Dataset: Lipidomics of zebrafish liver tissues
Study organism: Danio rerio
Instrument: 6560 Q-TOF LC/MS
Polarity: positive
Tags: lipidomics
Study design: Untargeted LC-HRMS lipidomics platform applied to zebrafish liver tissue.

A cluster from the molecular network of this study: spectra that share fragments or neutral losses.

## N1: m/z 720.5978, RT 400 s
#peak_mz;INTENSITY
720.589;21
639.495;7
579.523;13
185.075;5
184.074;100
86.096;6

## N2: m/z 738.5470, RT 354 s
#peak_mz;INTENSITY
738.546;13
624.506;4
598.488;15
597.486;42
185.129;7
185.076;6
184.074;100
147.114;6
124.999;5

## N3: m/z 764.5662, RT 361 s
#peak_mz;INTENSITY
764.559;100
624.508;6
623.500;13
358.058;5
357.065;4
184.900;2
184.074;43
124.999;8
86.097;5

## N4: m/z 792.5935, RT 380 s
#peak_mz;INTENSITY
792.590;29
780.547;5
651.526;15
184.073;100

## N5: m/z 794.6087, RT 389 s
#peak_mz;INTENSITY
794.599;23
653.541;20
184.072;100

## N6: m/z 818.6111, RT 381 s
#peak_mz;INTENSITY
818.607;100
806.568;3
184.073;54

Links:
N4 vs N2: delta m/z 54.047, +C4H6
N5 vs N4: delta m/z 2.015, +H2
N4 vs N1: delta m/z 71.996, +C6
N6 vs N4: delta m/z 26.018, +C2H2
N4 vs N3: delta m/z 28.027, +C2H4

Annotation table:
N2: Peaks explained: 184.074 C5H15NO4P+, 124.999 C2H6O4P+. ether phosphatidylcholine; PC O-34:5; C42H76NO7P; [M+H]+.
N4: [M+H]+ of PC O-38:6, C46H82NO7P (rule-based lipid annotation). Sum composition; the individual chains are not resolved.
N5: [M+H]+ of PC O-38:5, C46H84NO7P (rule-based lipid annotation). Only the total of carbons and double bonds is known.
N1: [M+H]+ of PC O-32:0, C40H82NO7P (rule-based lipid annotation). Sum composition; the individual chains are not resolved.
N6: Level 3: PC O-40:7 | C48H84NO7P | [M+H]+. Only the total of carbons and double bonds is known.
N3: Assigned ions: 184.074 C5H15NO4P+, 124.999 C2H6O4P+, 86.097 C5H12N+. [M+H]+ of PC O-36:6, C44H78NO7P (rule-based lipid annotation).
